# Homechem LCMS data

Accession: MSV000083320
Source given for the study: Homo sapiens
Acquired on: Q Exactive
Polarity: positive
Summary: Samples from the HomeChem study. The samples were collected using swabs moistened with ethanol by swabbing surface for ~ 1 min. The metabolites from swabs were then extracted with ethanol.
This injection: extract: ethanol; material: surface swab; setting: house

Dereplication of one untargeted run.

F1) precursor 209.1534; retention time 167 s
81.0699 12 C6H9+ loss of C7H12O2
85.0648 12 C5H9O+ loss of C8H12O
93.0698 20 C7H9+ loss of C6H12O2
95.0854 12 C7H11+ loss of C6H10O2
99.0439 37 C5H7O2+ loss of C8H14
99.0802 14 C6H11O+ loss of C7H10O
105.0697 14 C8H9+ loss of C5H12O2
107.0854 20 C8H11+ loss of C5H10O2
109.0646 20 C7H9O+ loss of C6H12O
109.1010 13 C8H13+ loss of C5H8O2
111.0802 9 C7H11O+ loss of C6H10O
119.0853 15 C9H11+ loss of C4H10O2
121.0646 8 C8H9O+ loss of C5H12O
121.1009 16 C9H13+ loss of C4H8O2
123.0802 100 C8H11O+ loss of C5H10O
123.1165 9 C9H15+ loss of C4H6O2
125.0959 17
131.0853 13 C10H11+ loss of C3H10O2
133.1009 45 C10H13+ loss of C3H8O2
135.0802 16
149.0595 10
149.0959 15 C10H13O+ loss of C3H8O
149.1322 15 C11H17+ loss of C2H4O2
151.1115 94 C10H15O+ loss of C3H6O
153.0907 9 C9H13O2+ loss of C4H8
173.1322 19 C13H17+ loss of 2 H2O
191.1426 20 C13H19O+ loss of H2O
209.1532 45 precursor
-> The ion is C13H21O2+. Confidence 1.00.

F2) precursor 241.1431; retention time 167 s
79.0542 8 C6H7+ loss of C7H14O4
93.0698 11 C7H9+ loss of C6H12O4
95.0490 8 C6H7O+ loss of C7H14O3
95.0854 7 C7H11+ loss of C6H10O4
97.0647 6 C6H9O+ loss of C7H12O3
99.0439 100 C5H7O2+ loss of C8H14O2
99.0802 5 C6H11O+ loss of C7H10O3
105.0698 7 C8H9+ loss of C5H12O4
107.0853 35 C8H11+ loss of C5H10O4
109.0647 10 C7H9O+ loss of C6H12O3
111.0802 8 C7H11O+ loss of C6H10O3
121.0645 5 C8H9O+ loss of C5H12O3
121.1009 10 C9H13+ loss of C4H8O4
123.0801 10 C8H11O+ loss of C5H10O3
125.0594 5 C7H9O2+ loss of C6H12O2
125.0959 28
135.0799 8
137.0958 7 C9H13O+ loss of C4H8O3
139.0751 6 C8H11O2+ loss of C5H10O2
149.0958 7 C10H13O+ loss of C3H8O3
163.0751 5 C10H11O2+ loss of C3H10O2
163.1117 7 C11H15O+ loss of C2H6O3
167.1062 6 C10H15O2+ loss of C3H6O2
181.0855 5 C10H13O3+ loss of C3H8O
181.1218 6 C11H17O2+ loss of C2H4O2
205.1219 8 C13H17O2+ loss of 2 H2O
223.1297 11
241.1421 8 precursor
-> Likely formula C13H20O4 ([M+H]+, ion C13H21O4+). Confidence 0.85.

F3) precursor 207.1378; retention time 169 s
83.0491 7 C5H7O+ loss of C8H12O
91.0541 8 C7H7+ loss of C6H12O2
93.0697 7 C7H9+ loss of C6H10O2
95.0490 6 C6H7O+ loss of C7H12O
99.0439 8 C5H7O2+ loss of C8H12
105.0697 13 C8H9+ loss of C5H10O2
107.0853 11 C8H11+ loss of C5H8O2
109.0646 9 C7H9O+ loss of C6H10O
119.0853 20 C9H11+ loss of C4H8O2
121.1009 8 C9H13+ loss of C4H6O2
123.0437 11 C7H7O2+ loss of C6H12
123.0801 7 C8H11O+ loss of C5H8O
131.0853 10 C10H11+ loss of C3H8O2
133.1009 16 C10H13+ loss of C3H6O2
137.0958 5 C9H13O+ loss of C4H6O
143.0853 8 C11H11+ loss of C2H8O2
145.1007 5 C11H13+ loss of C2H6O2
147.0801 41 C10H11O+ loss of C3H8O
147.1164 17 C11H15+ loss of C2H4O2
149.0958 100 C10H13O+ loss of C3H6O
161.0958 44 C11H13O+ loss of C2H6O
161.1320 6 C12H17+ loss of CH2O2
165.0906 5 C10H13O2+ loss of C3H6
165.1270 11 C11H17O+ loss of C2H2O
179.1062 16 C11H15O2+ loss of C2H4
189.0905 23
189.1269 16 C13H17O+ loss of H2O
207.1374 63 precursor
-> The ion is C13H19O2+. Confidence 1.00.

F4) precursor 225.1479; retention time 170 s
81.0698 22 C6H9+ loss of C7H12O3
93.0697 23 C7H9+ loss of C6H12O3
95.0490 47 C6H7O+ loss of C7H14O2
97.0646 25 C6H9O+ loss of C7H12O2
99.0439 100 C5H7O2+ loss of C8H14O
105.0698 28 C8H9+ loss of C5H12O3
107.0853 38 C8H11+ loss of C5H10O3
109.0647 44 C7H9O+ loss of C6H12O2
111.0801 21 C7H11O+ loss of C6H10O2
119.0852 30 C9H11+ loss of C4H10O3
121.1009 22 C9H13+ loss of C4H8O3
123.0437 19 C7H7O2+ loss of C6H14O
123.0802 40 C8H11O+ loss of C5H10O2
125.0959 70
133.1009 27 C10H13+ loss of C3H8O3
135.0800 19
137.0963 25 C9H13O+ loss of C4H8O2
147.1163 23 C11H15+ loss of C2H6O3
149.0959 52 C10H13O+ loss of C3H8O2
161.0957 35 C11H13O+ loss of C2H8O2
165.1270 19 C11H17O+ loss of C2H4O2
167.1065 29 C10H15O2+ loss of C3H6O
179.1055 52 C11H15O2+ loss of C2H6O
189.0904 31
189.1269 22 C13H17O+ loss of 2 H2O
207.0989 46
207.1372 69 C13H19O2+ loss of H2O
225.1480 26 precursor
-> Likely formula C13H20O3 ([M+H]+, ion C13H21O3+). Confidence 0.89.

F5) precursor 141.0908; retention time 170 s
79.0543 5 C6H7+ loss of C2H6O2
81.0699 27 C6H9+ loss of C2H4O2
83.0491 2
85.0284 7 C4H5O2+ loss of C4H8
85.0646 3
93.0699 2
95.0125 4
95.0490 13 C6H7O+ loss of C2H6O
95.0854 40 C7H11+ loss of CH2O2
97.0646 100 C6H9O+ loss of C2H4O
99.0439 3
99.0802 20 C6H11O+ loss of C2H2O
105.0698 2
113.0595 12 C6H9O2+ loss of C2H4
113.0958 18 C7H13O+ loss of CO
123.0437 2
123.0801 12 C8H11O+ loss of H2O
141.0906 16 precursor
-> The ion is C8H13O2+. Confidence 1.00.

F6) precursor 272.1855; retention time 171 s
83.0855 3
85.0284 100 C4H5O2+ loss of C10H21NO2
111.0802 14 C7H11O+ loss of C7H15NO3
117.0181 3
129.0908 5 C7H13O2+ loss of C7H13NO2
144.1016 3
213.1117 24 C11H17O4+ loss of C3H9N
272.1851 37 precursor
-> [M+H]+ of CAR 7:1, C14H25NO4 (rule-based lipid annotation). The chain is known only by its carbons and double bonds.

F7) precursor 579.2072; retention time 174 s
103.0389 2
145.0644 4 C10H9O+
167.0700 100 C9H11O3+
173.0595 25 C11H9O2+
181.0492 25 C9H9O4+
205.0860 7 C12H13O3+
233.0804 11 C13H13O4+
235.0958 7 C13H15O4+
387.1434 17 C21H23O7+ loss of C7H12O6
417.1540 9 C22H25O8+ loss of C6H10O5
579.2057 30 precursor
-> The ion is C28H35O13+. Likely class: Lignan glycosides. Confidence 1.00.

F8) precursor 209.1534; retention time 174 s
81.0699 8 C6H9+ loss of C7H12O2
85.0647 6 C5H9O+ loss of C8H12O
93.0697 12 C7H9+ loss of C6H12O2
95.0853 11 C7H11+ loss of C6H10O2
99.0439 17 C5H7O2+ loss of C8H14
99.0803 12 C6H11O+ loss of C7H10O
105.0697 9 C8H9+ loss of C5H12O2
107.0853 16 C8H11+ loss of C5H10O2
109.0646 12 C7H9O+ loss of C6H12O
109.1010 14 C8H13+ loss of C5H8O2
111.0802 5 C7H11O+ loss of C6H10O
119.0853 9 C9H11+ loss of C4H10O2
121.1010 16 C9H13+ loss of C4H8O2
123.0802 67 C8H11O+ loss of C5H10O
123.1164 6 C9H15+ loss of C4H6O2
131.0853 8 C10H11+ loss of C3H10O2
133.1009 24 C10H13+ loss of C3H8O2
135.0801 8
135.1165 7 C10H15+ loss of C3H6O2
137.0959 6 C9H13O+ loss of C4H8O
149.0959 5 C10H13O+ loss of C3H8O
149.1322 17 C11H17+ loss of C2H4O2
151.1115 100 C10H15O+ loss of C3H6O
163.1478 4 C12H19+ loss of CH2O2
167.1427 11 C11H19O+ loss of C2H2O
173.1322 17 C13H17+ loss of 2 H2O
191.1426 27 C13H19O+ loss of H2O
209.1532 60 precursor
-> The ion is C13H21O2+. Confidence 1.00.

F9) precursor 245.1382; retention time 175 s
79.0543 9 C6H7+ loss of C6H14O5
81.0699 10 C6H9+ loss of C6H12O5
83.0491 3
83.0856 26 C6H11+ loss of C6H10O5
93.0698 6 C7H9+ loss of C5H12O5
97.1011 97 C7H13+ loss of C5H8O5
107.0854 25 C8H11+ loss of C4H10O5
109.1011 4
111.0802 4
125.0959 100
135.0802 9
143.1066 5 C8H15O2+ loss of C4H6O3
153.0908 7 C9H13O2+ loss of C3H8O3
171.1013 21 C9H15O3+ loss of C3H6O2
189.1118 61 C9H17O4+ loss of C3H4O
227.1272 2
245.1380 58 precursor
-> The ion is C12H21O5+. Confidence 0.99.

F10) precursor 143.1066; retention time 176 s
79.0543 2
81.0700 3
83.0492 6 C5H7O+ loss of C3H8O
83.0856 6 C6H11+ loss of C2H4O2
85.0648 19 C5H9O+ loss of C3H6O
97.0647 50 C6H9O+ loss of C2H6O
97.1011 10 C7H13+ loss of CH2O2
101.0960 6 C6H13O+ loss of C2H2O
107.0854 25 C8H11+ loss of 2 H2O
115.0752 100 C6H11O2+ loss of C2H4
125.0960 17
128.0617 3
143.1065 42 precursor
-> Likely formula C8H14O2 ([M+H]+, ion C8H15O2+). Confidence 0.98.
Ranked candidates for C8H14O2 [M+H]+: Ethyl 5-hexenoate, C=CCCCC(=O)OCC, p=20%; 4-ethoxyhex-3-en-2-one, CCOC(=CC(C)=O)CC, p=9%; 4-ethoxy-3-methylpent-3-en-2-one, CCOC(C)=C(C)C(C)=O, p=5%; 2,4-Octanedione, CCCCC(=O)CC(C)=O, p=4%; 3-ethoxyhex-3-en-2-one, CCC=C(OCC)C(C)=O, p=3%; none of these, p=59%

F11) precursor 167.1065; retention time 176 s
79.0543 19 C6H7+ loss of C4H8O2
81.0699 39 C6H9+ loss of C4H6O2
85.0648 7 C5H9O+ loss of C5H6O
91.0541 13 C7H7+ loss of C3H8O2
93.0698 22 C7H9+ loss of C3H6O2
95.0490 3
95.0854 9 C7H11+ loss of C3H4O2
97.0646 7 C6H9O+ loss of C4H6O
97.1011 23 C7H13+ loss of C3H2O2
105.0697 7 C8H9+ loss of C2H6O2
107.0489 4 C7H7O+ loss of C3H8O
107.0854 83 C8H11+ loss of C2H4O2
109.0646 100 C7H9O+ loss of C3H6O
109.1010 8 C8H13+ loss of C2H2O2
111.0802 5 C7H11O+ loss of C3H4O
121.0648 4
121.1010 38 C9H13+ loss of CH2O2
123.0440 3
123.0802 19 C8H11O+ loss of C2H4O
123.1166 6 C9H15+ loss of CO2
125.0597 3
125.0959 54
131.0853 24 C10H11+ loss of 2 H2O
139.1114 5 C9H15O+ loss of CO
149.0598 5
149.0959 54 C10H13O+ loss of H2O
149.1322 17
167.1064 92 precursor
-> The ion is C10H15O2+. Confidence 1.00.

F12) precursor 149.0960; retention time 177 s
79.0543 15 C6H7+ loss of C4H6O
81.0699 7 C6H9+ loss of C4H4O
91.0541 39 C7H7+ loss of C3H6O
93.0698 60 C7H9+ loss of C3H4O
95.0490 5 C6H7O+ loss of C4H6
103.0541 3
105.0333 10 C7H5O+ loss of C3H8
105.0697 15 C8H9+ loss of C2H4O
107.0489 4
107.0854 85 C8H11+ loss of C2H2O
109.0646 3
116.0618 8
119.0853 4
121.0647 7 C8H9O+ loss of C2H4
121.1010 49 C9H13+ loss of CO
129.0696 9
131.0853 100 C10H11+ loss of H2O
149.0959 99 precursor
-> The ion is C10H13O+. Confidence 1.00.

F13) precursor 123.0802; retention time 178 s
79.0543 6 C6H7+ loss of C2H4O
81.0335 2 C5H5O+ loss of C3H6
81.0699 35 C6H9+ loss of C2H2O
91.0541 2 C7H7+ loss of CH4O
93.0698 7 C7H9+ loss of CH2O
95.0490 9 C6H7O+ loss of C2H4
95.0854 40 C7H11+ loss of CO
100.0241 1
105.0697 4 C8H9+ loss of H2O
108.0569 3
123.0802 100 precursor
-> The ion is C8H11O+. Confidence 1.00.

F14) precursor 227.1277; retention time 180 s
79.0542 10 C6H7+ loss of C6H12O4
81.0699 7 C6H9+ loss of C6H10O4
83.0491 2
83.0855 10 C6H11+ loss of C6H8O4
91.0540 1
93.0697 5 C7H9+ loss of C5H10O4
97.1010 44 C7H13+ loss of C5H6O4
107.0853 16 C8H11+ loss of C4H8O4
109.1010 7 C8H13+ loss of C4H6O4
111.0802 2
117.0696 3 C9H9+ loss of C3H10O4
125.0958 56
135.0801 7
143.1063 3 C8H15O2+ loss of C4H4O2
153.0907 4 C9H13O2+ loss of C3H6O2
171.1012 12 C9H15O3+ loss of C3H4O
189.1117 25 C9H17O4+ loss of C3H2
227.1274 100 precursor
-> The ion is C12H19O4+. Confidence 1.00.

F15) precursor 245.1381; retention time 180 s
79.0543 10 C6H7+ loss of C6H14O5
81.0699 8 C6H9+ loss of C6H12O5
83.0491 3
83.0855 27 C6H11+ loss of C6H10O5
93.0697 5 C7H9+ loss of C5H12O5
97.1010 93 C7H13+ loss of C5H8O5
107.0854 26 C8H11+ loss of C4H10O5
109.1010 3
111.0802 3
125.0959 100
135.0802 10
143.1065 5 C8H15O2+ loss of C4H6O3
153.0907 7 C9H13O2+ loss of C3H8O3
171.1013 24 C9H15O3+ loss of C3H6O2
189.1118 58 C9H17O4+ loss of C3H4O
227.1275 4
245.1380 57 precursor
-> The ion is C12H21O5+. Confidence 0.99.

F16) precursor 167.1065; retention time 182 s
79.0543 14 C6H7+ loss of C4H8O2
81.0699 29 C6H9+ loss of C4H6O2
85.0647 8 C5H9O+ loss of C5H6O
91.0540 9 C7H7+ loss of C3H8O2
93.0697 13 C7H9+ loss of C3H6O2
95.0490 3
95.0853 6 C7H11+ loss of C3H4O2
97.0646 6 C6H9O+ loss of C4H6O
97.1010 20 C7H13+ loss of C3H2O2
105.0697 6 C8H9+ loss of C2H6O2
107.0854 67 C8H11+ loss of C2H4O2
109.0646 100 C7H9O+ loss of C3H6O
111.0802 2
121.0647 2
121.1010 25 C9H13+ loss of CH2O2
123.0802 12 C8H11O+ loss of C2H4O
125.0959 61
131.0853 21 C10H11+ loss of 2 H2O
139.1115 4
149.0959 50 C10H13O+ loss of H2O
167.1064 92 precursor
-> The ion is C10H15O2+. Confidence 1.00.

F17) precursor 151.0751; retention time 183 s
79.0543 5 C6H7+ loss of C3H4O2
81.0699 4 C6H9+ loss of C3H2O2
91.0541 3
93.0697 3
95.0489 2
95.0853 13 C7H11+ loss of C2O2
105.0697 28 C8H9+ loss of CH2O2
107.0853 3
109.0646 2
123.0801 100 C8H11O+ loss of CO
133.0645 4 C9H9O+ loss of H2O
133.1009 2
151.0751 12 precursor
-> The ion is C9H11O2+. Confidence 1.00.

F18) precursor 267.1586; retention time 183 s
93.0697 5 C7H9+ loss of C8H14O4
95.0853 5 C7H11+ loss of C8H12O4
97.0646 7 C6H9O+ loss of C9H14O3
99.0439 10 C5H7O2+ loss of C10H16O2
101.0595 10 C5H9O2+ loss of C10H14O2
105.0697 4 C8H9+ loss of C7H14O4
107.0853 9 C8H11+ loss of C7H12O4
109.0646 5 C7H9O+ loss of C8H14O3
111.0802 6 C7H11O+ loss of C8H12O3
119.0854 5 C9H11+ loss of C6H12O4
121.1009 10 C9H13+ loss of C6H10O4
123.0802 11 C8H11O+ loss of C7H12O3
125.0595 15 C7H9O2+ loss of C8H14O2
131.0853 6 C10H11+ loss of C5H12O4
139.1114 4
145.1010 6 C11H13+ loss of C4H10O4
149.0959 20 C10H13O+ loss of C5H10O3
163.1115 9 C11H15O+ loss of C4H8O3
167.1064 13 C10H15O2+ loss of C5H8O2
171.1165 6 C13H15+ loss of C2H8O4
173.0959 6 C12H13O+ loss of C3H10O3
189.1270 12 C13H17O+ loss of C2H6O3
191.1062 23 C12H15O2+ loss of C3H8O2
207.1376 9 C13H19O2+ loss of C2H4O2
209.1169 100 C12H17O3+ loss of C3H6O
231.1376 10 C15H19O2+ loss of 2 H2O
249.1481 24 C15H21O3+ loss of H2O
267.1583 24 precursor
-> The ion is C15H23O4+. Confidence 1.00.

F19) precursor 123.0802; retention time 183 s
79.0543 7 C6H7+ loss of C2H4O
81.0335 1 C5H5O+ loss of C3H6
81.0699 16 C6H9+ loss of C2H2O
91.0540 1
93.0698 5 C7H9+ loss of CH2O
95.0490 8 C6H7O+ loss of C2H4
95.0854 26 C7H11+ loss of CO
105.0697 4 C8H9+ loss of H2O
123.0802 100 precursor
-> The ion is C8H11O+. Confidence 1.00.

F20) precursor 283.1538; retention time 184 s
79.0543 7 C6H7+
81.0699 8 C6H9+
83.0491 6 C5H7O+
91.0541 5 C7H7+ loss of C8H16O5
93.0697 10 C7H9+ loss of C8H14O5
95.0490 7 C6H7O+ loss of C9H16O4
95.0854 6 C7H11+ loss of C8H12O5
97.0647 7 C6H9O+ loss of C9H14O4
99.0439 100 C5H7O2+ loss of C10H16O3
101.0595 6 C5H9O2+ loss of C10H14O3
107.0489 10 C7H7O+ loss of C8H16O4
107.0854 6 C8H11+ loss of C7H12O5
109.0647 5 C7H9O+ loss of C8H14O4
119.0854 6 C9H11+ loss of C6H12O5
121.1010 10 C9H13+ loss of C6H10O5
123.0803 5 C8H11O+ loss of C7H12O4
125.0595 8 C7H9O2+ loss of C8H14O3
135.0803 5
135.1166 10 C10H15+ loss of C5H8O5
137.0959 5 C9H13O+ loss of C6H10O4
145.1010 12 C11H13+ loss of C4H10O5
163.1115 13 C11H15O+ loss of C4H8O4
165.0907 7 C10H13O2+ loss of C5H10O3
173.0958 8 C12H13O+ loss of C3H10O4
183.1011 4 C10H15O3+ loss of C5H8O2
191.1062 5 C12H15O2+ loss of C3H8O3
265.1432 6 C15H21O4+ loss of H2O
283.1528 37 precursor
-> The ion is C15H23O5+. Confidence 0.99.

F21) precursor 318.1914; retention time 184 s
81.0699 3
83.0490 5 C5H7O+
85.0284 100 C4H5O2+
91.9047 5
97.0644 4 C6H9O+
97.1009 5 C7H13+
99.0439 78 C5H7O2+
101.0598 5 C5H9O2+
107.0491 3
109.0648 5 C7H9O+
115.1118 4
119.0852 4
121.1008 4 C9H13+ loss of C6H15NO6
123.0800 5 C8H11O+ loss of C7H17NO5
125.0597 9 C7H9O2+ loss of C8H19NO4
133.1010 5 C10H13+ loss of C5H15NO6
137.0958 5 C9H13O+ loss of C6H15NO5
139.1111 6 C9H15O+ loss of C6H13NO5
144.1021 4
145.0493 4 C6H9O4+ loss of C9H19NO2
147.0800 4
159.0656 7 C7H11O4+ loss of C8H17NO2
165.0906 15 C10H13O2+ loss of C5H15NO4
181.7785 3
183.1011 11 C10H15O3+ loss of C5H13NO3
283.1539 31 C15H23O5+ loss of H2O + NH3
-> acylcarnitine; CAR 8:1;O2; C15H27NO6; [M+H]+.

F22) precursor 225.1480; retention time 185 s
81.0699 3
93.0697 4
95.0490 5 C6H7O+ loss of C7H14O2
95.0854 4 C7H11+ loss of C6H10O3
97.0647 4
99.0439 17 C5H7O2+ loss of C8H14O
99.0803 6 C6H11O+ loss of C7H10O2
107.0490 4
107.0853 5 C8H11+ loss of C5H10O3
109.0646 3
119.0853 5 C9H11+ loss of C4H10O3
121.0646 4
123.0802 4
125.0958 3
127.0751 6 C7H11O2+ loss of C6H10O
135.0802 4
137.0959 22 C9H13O+ loss of C4H8O2
147.1165 4 C11H15+ loss of C2H6O3
149.0959 15 C10H13O+ loss of C3H8O2
161.0958 5 C11H13O+ loss of C2H8O2
165.1271 6 C11H17O+ loss of C2H4O2
171.0801 4
179.1060 4
189.0908 10
189.1270 13 C13H17O+ loss of 2 H2O
207.1006 4
207.1376 100 C13H19O2+ loss of H2O
225.1472 5 precursor
-> Likely formula C13H20O3 ([M+H]+, ion C13H21O3+). Confidence 0.93.
